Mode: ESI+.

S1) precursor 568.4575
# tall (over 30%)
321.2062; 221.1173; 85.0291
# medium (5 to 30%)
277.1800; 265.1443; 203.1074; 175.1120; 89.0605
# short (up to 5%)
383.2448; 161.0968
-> Likely formula C33H58O6 ([M+NH4]+, ion C33H62NO6+). Confidence 0.86. RT 728 s.
Peak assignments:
m/z 383.2448 C21H35O6+
m/z 277.1800 C17H25O3+
m/z 265.1443 C15H21O4+
m/z 221.1173 C13H17O3+
m/z 203.1074 C13H15O2+
m/z 175.1120 C12H15O+
m/z 161.0968 C11H13O+
m/z 85.0291 C4H5O2+

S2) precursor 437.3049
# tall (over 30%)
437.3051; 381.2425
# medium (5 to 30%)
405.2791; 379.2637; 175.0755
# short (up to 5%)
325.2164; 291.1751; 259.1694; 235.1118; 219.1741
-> Composition C29H41O3+; not identified further. Confidence 1.00. RT 690 s.
Peak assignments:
m/z 437.3051 C29H41O3+ (precursor)
m/z 405.2791 C28H37O2+ (loss of CH4O)
m/z 381.2425 C25H33O3+ (loss of C4H8)
m/z 379.2637 C26H35O2+ (loss of C3H6O)
m/z 175.0755 C11H11O2+

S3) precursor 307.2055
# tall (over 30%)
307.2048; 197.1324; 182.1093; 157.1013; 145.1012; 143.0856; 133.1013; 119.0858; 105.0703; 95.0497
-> Best ion formula, uncertain: C22H27O+. Confidence 0.81. RT 658 s.
Peak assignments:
m/z 307.2048 C22H27O+ (precursor)
m/z 197.1324 C15H17+
m/z 182.1093 C14H14+•
m/z 157.1013 C12H13+
m/z 145.1012 C11H13+
m/z 143.0856 C11H11+
m/z 119.0858 C9H11+
m/z 105.0703 C8H9+
m/z 95.0497 C6H7O+

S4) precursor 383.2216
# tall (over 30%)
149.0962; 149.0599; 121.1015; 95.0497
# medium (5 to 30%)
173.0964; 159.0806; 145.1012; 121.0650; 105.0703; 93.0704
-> Composition C24H31O4+; not identified further. Confidence 0.94. RT 652 s.
Peak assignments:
m/z 173.0964 C12H13O+
m/z 159.0806 C11H11O+
m/z 149.0962 C10H13O+
m/z 149.0599 C9H9O2+
m/z 145.1012 C11H13+
m/z 121.1015 C9H13+
m/z 121.0650 C8H9O+
m/z 105.0703 C8H9+
m/z 95.0497 C6H7O+
m/z 93.0704 C7H9+

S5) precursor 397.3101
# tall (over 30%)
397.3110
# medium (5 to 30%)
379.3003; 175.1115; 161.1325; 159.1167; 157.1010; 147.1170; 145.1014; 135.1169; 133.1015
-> Composition C27H41O2+; not identified further. Likely class: Steroids and steroid derivatives. Confidence 1.00. RT 699 s.
Peak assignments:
m/z 397.3110 C27H41O2+ (precursor)
m/z 379.3003 C27H39O+ (loss of H2O)
m/z 175.1115 C12H15O+
m/z 161.1325 C12H17+
m/z 159.1167 C12H15+
m/z 157.1010 C12H13+
m/z 147.1170 C11H15+
m/z 145.1014 C11H13+
m/z 135.1169 C10H15+

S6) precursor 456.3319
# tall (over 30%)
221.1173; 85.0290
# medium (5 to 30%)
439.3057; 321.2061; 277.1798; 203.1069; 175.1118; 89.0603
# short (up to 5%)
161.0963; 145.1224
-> Best ion formula, uncertain: C25H46NO6+. Confidence 0.88. RT 646 s.
Peak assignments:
m/z 439.3057 C25H43O6+ (loss of NH3)
m/z 221.1173 C13H17O3+
m/z 203.1069 C13H15O2+
m/z 175.1118 C12H15O+
m/z 161.0963 C11H13O+
m/z 145.1224 C8H17O2+
m/z 85.0290 C4H5O2+

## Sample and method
Source given for the study: environmental samples
Acquired on: Q Exactive
Preparation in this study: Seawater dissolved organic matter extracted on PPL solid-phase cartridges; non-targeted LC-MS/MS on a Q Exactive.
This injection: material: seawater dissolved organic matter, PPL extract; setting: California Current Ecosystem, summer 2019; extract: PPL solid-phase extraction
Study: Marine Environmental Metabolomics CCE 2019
